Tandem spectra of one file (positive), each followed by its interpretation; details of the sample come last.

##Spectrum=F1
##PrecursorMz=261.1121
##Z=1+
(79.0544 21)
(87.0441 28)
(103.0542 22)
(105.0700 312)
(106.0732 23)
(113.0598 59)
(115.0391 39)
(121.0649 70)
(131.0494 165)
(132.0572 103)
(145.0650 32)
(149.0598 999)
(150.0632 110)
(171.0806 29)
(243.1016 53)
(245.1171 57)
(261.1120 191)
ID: The ion is C15H17O4+. Class: Prenol lipids. It comes off at 3.5 min.

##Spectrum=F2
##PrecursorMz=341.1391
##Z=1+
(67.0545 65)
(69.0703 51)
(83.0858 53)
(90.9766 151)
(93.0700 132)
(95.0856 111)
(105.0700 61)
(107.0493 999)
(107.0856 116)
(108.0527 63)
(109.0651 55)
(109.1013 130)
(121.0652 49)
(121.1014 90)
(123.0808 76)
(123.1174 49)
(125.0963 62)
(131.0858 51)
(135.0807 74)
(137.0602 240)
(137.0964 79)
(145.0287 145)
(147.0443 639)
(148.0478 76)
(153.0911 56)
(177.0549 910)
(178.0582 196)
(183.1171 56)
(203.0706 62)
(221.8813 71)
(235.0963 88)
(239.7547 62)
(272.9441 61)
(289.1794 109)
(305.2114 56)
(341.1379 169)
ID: C20H21O5+; most likely C20H20O5 as [M+H]+. No structure assigned. It comes off at 4.6 min.
Possible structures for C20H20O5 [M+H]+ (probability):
  COc1cc(C=CC(=O)CC(=O)CCc2ccc(O)cc2)ccc1O, p=53%
  none of these, p=47%

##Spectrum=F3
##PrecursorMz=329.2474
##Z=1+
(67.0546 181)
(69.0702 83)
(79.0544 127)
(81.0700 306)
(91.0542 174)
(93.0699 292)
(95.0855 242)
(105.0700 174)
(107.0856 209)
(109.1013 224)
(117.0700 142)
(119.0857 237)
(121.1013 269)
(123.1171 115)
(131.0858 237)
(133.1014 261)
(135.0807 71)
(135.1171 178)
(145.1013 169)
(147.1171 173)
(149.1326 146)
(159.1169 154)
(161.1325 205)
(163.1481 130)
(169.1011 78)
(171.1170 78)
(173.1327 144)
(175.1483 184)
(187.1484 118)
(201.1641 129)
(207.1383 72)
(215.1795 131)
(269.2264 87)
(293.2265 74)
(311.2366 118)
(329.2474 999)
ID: The ion is C22H33O2+. It comes off at 6.5 min.

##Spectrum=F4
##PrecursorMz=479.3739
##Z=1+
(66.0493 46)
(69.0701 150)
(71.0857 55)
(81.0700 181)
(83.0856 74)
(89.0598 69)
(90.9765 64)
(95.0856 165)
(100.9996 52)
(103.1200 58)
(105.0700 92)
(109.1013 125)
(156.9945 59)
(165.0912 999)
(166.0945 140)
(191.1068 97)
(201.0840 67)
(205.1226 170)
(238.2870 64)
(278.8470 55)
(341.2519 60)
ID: C29H51O5+; most likely C29H50O5 as [M+H]+. No structure assigned. Class: Prenol lipids. It comes off at 5.5 min.
Possible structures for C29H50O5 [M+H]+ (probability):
  Cc1c(C)c2c(c(C)c1O)CCC(C)(CCCC(C)CCCC(C)(O)CCC(O)C(C)(C)O)O2, p=30%
  Cc1c(C)c2c(c(C)c1O)CCC(C)(CCCC(CO)CCCC(CO)CCCC(C)CO)O2, p=12%
  CCC(O)C(O)CCC(C)(O)CCCC(C)CCCC1(C)CCc2c(C)c(O)c(C)c(C)c2O1, p=6%
  none of these, p=52%

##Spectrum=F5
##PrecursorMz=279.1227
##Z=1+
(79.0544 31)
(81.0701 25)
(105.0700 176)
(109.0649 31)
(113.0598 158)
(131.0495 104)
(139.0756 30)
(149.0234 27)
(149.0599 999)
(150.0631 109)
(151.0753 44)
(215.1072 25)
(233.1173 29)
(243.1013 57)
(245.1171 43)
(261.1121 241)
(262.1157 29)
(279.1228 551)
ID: The ion is C15H19O5+. It comes off at 3.4 min.

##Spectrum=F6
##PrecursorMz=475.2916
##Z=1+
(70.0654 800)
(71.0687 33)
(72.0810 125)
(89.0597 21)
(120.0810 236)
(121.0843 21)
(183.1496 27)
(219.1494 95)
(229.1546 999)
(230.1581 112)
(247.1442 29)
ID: The ion is C25H39N4O5+. It comes off at 3.1 min.

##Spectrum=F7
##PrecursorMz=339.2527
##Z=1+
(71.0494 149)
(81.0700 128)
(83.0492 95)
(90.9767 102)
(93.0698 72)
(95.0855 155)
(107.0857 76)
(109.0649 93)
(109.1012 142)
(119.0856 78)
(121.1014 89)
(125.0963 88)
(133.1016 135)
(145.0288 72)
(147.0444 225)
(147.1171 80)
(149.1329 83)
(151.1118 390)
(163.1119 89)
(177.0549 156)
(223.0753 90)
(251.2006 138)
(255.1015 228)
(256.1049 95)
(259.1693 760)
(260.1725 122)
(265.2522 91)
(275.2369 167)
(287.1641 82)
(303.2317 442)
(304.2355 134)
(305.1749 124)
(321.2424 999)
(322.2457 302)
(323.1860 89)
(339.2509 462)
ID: C20H35O4+; most likely C20H34O4 as [M+H]+. No structure assigned. It comes off at 4.9 min.

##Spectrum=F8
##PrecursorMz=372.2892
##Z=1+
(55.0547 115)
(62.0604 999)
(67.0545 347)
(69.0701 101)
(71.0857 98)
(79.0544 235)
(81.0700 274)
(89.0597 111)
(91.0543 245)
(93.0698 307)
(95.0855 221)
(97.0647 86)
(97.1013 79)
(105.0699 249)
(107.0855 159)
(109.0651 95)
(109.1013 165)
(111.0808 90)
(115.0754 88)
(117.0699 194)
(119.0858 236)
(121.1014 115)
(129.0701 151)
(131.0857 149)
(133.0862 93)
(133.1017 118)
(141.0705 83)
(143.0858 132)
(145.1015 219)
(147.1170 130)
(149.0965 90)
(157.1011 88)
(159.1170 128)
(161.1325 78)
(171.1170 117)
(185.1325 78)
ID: NAE 22:6, C24H37NO2, [M+H]+; N-acylethanolamine by its class-specific fragments. It comes off at 5.9 min.

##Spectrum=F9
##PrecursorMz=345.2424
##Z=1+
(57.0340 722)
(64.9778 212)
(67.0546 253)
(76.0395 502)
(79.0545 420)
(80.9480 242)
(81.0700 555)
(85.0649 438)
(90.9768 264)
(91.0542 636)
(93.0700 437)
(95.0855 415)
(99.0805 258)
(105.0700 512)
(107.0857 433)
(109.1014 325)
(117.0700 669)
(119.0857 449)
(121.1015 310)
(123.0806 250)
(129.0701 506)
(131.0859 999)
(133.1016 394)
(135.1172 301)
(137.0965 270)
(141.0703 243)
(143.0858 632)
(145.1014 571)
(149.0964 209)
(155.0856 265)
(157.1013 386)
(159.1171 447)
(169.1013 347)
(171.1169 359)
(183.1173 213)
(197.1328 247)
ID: The ion is C22H33O3+. It comes off at 5.8 min.

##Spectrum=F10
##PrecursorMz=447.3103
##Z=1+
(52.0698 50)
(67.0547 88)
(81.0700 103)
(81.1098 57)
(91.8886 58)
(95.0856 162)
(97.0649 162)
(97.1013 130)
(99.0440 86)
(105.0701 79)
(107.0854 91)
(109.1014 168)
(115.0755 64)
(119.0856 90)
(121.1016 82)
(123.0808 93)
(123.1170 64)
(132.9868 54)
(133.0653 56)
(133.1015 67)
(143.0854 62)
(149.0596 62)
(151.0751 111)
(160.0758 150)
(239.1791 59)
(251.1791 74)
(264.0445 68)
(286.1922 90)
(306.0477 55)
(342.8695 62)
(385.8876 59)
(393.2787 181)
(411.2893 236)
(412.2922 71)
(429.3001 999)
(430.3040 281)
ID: The ion is C27H43O5+. It comes off at 4.5 min.

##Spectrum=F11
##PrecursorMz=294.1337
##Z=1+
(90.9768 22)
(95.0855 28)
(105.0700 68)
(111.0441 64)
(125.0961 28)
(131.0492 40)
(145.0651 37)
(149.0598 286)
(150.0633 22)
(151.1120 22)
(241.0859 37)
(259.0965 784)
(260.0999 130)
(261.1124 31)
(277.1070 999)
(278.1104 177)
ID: C15H20NO5+; most likely C15H16O5 as [M+NH4]+. No structure assigned. It comes off at 3.3 min.

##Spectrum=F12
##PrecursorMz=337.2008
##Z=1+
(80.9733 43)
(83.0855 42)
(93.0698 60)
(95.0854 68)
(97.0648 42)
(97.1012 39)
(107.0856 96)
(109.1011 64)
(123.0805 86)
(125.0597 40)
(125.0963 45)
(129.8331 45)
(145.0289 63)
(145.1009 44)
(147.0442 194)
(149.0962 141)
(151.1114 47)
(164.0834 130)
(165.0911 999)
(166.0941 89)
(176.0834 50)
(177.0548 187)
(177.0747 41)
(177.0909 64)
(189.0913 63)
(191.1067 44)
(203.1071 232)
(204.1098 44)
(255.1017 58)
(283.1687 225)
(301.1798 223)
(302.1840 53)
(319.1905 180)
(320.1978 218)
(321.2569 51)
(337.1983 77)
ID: The ion is C19H29O5+. It comes off at 4.4 min.

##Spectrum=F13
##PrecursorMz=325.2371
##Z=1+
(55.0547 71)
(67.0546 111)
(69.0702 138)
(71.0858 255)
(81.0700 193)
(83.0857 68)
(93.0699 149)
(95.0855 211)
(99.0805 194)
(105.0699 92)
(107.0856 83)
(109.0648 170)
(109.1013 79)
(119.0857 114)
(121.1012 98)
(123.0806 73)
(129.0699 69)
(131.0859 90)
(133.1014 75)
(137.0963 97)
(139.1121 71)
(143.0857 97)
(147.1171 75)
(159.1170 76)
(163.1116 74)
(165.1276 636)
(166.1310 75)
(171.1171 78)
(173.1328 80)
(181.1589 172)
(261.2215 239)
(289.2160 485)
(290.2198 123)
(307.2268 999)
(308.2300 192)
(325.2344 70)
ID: C19H33O4+; most likely C19H32O4 as [M+H]+. No structure assigned. It comes off at 5.2 min.

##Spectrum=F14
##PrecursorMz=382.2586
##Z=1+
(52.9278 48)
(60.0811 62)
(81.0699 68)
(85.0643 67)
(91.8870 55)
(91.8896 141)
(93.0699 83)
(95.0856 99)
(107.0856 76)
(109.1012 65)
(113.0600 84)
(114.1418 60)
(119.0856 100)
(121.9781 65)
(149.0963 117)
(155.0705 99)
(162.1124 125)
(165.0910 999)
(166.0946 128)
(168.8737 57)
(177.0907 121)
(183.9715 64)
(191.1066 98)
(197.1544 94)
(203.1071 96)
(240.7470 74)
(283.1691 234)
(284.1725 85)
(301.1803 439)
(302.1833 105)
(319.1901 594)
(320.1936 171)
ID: C21H36NO5+; most likely C21H32O5 as [M+NH4]+. No structure assigned. It comes off at 4.3 min.

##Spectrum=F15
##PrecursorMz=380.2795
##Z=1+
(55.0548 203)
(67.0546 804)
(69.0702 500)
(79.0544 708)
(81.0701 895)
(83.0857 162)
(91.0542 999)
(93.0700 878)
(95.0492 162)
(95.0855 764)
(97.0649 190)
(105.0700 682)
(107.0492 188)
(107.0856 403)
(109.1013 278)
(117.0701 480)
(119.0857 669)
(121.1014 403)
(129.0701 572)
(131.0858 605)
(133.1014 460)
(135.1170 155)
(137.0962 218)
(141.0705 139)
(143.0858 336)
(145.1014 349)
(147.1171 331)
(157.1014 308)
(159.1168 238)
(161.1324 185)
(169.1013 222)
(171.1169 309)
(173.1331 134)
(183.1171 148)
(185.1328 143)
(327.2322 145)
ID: The ion is C22H38NO4+. It comes off at 5.3 min.

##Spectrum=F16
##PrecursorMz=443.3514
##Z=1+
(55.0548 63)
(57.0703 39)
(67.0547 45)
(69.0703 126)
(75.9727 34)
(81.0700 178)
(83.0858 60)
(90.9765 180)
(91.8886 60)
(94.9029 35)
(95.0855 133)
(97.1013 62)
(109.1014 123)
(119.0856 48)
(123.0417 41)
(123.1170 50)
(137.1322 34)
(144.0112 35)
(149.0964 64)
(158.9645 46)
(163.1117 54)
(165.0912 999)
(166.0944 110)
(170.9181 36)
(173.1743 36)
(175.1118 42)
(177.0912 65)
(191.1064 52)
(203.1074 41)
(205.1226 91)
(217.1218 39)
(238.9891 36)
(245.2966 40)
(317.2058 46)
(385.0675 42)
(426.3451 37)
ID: The ion is C29H47O3+. It comes off at 5.5 min.
Possible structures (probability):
  13'-carboxy-alpha-tocopherol, Cc1c(C)c2c(c(C)c1O)CCC(C)(CCCC(C)CCCC(C)CCCC(C)C(=O)O)O2 as [M+H-H2O]+, p=17%
  CC(C)=CCCC(C)=CCCC(C)=CCCC(C)(O)CCc1c(C)c(O)c(C)c(C)c1O as [M+H]+, p=6%
  CC(C=O)=CCCC(C)CCCC(C)CCCC1(C)CCc2c(C)c(O)c(C)c(C)c2O1 as [M+H]+ (in silico), p=4%
  none of these, p=73%

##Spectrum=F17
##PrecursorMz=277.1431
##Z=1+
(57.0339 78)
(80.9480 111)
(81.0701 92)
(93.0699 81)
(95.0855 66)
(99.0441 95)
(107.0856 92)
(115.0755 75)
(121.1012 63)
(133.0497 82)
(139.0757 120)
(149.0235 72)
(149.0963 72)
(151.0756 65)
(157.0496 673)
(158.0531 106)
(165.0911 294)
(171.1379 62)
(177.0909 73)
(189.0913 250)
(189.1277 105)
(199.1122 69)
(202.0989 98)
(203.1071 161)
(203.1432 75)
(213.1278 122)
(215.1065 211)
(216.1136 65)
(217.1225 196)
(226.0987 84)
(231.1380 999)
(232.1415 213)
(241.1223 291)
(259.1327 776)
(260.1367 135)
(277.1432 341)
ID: C16H21O4+; most likely C16H20O4 as [M+H]+. No structure assigned. It comes off at 3.7 min.
Possible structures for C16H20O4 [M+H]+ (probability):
  CC1=C(C)C(=O)C(CCC2(C)CCC(=O)O2)=C(C)C1=O, p=8%
  CC(=CCC1=C(C)C(=O)C(C)=C(C)C1=O)CCC(=O)O, p=8%
  none of these, p=84%

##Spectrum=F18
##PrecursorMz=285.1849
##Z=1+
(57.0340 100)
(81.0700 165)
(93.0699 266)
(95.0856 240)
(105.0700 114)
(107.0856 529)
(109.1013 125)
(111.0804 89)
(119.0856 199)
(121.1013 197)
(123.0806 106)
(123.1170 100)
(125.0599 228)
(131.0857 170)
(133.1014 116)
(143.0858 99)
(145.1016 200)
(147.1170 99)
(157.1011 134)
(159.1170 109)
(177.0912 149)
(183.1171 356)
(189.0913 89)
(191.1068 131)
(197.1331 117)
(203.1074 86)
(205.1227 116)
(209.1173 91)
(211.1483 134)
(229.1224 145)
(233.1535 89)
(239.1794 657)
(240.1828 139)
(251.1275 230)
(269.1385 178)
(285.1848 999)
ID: The ion is C19H25O2+. It comes off at 3.1 min.

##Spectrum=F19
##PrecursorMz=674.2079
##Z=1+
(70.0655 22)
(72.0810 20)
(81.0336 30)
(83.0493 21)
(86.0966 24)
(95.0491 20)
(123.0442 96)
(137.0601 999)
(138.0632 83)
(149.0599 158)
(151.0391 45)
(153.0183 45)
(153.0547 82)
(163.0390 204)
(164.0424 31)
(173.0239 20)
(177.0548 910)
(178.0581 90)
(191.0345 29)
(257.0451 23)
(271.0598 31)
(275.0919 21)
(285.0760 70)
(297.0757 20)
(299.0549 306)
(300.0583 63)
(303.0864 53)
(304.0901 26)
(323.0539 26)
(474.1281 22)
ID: C32H36NO15+; most likely C32H32O15 as [M+NH4]+. No structure assigned. It comes off at 3.0 min.

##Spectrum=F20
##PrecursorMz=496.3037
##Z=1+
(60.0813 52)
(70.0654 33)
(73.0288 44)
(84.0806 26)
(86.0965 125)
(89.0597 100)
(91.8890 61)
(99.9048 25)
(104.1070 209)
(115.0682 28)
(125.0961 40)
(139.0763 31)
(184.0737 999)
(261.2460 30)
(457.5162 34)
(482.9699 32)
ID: [M+H]+ of PC 15:0, C23H46NO8P. It comes off at 3.4 min.

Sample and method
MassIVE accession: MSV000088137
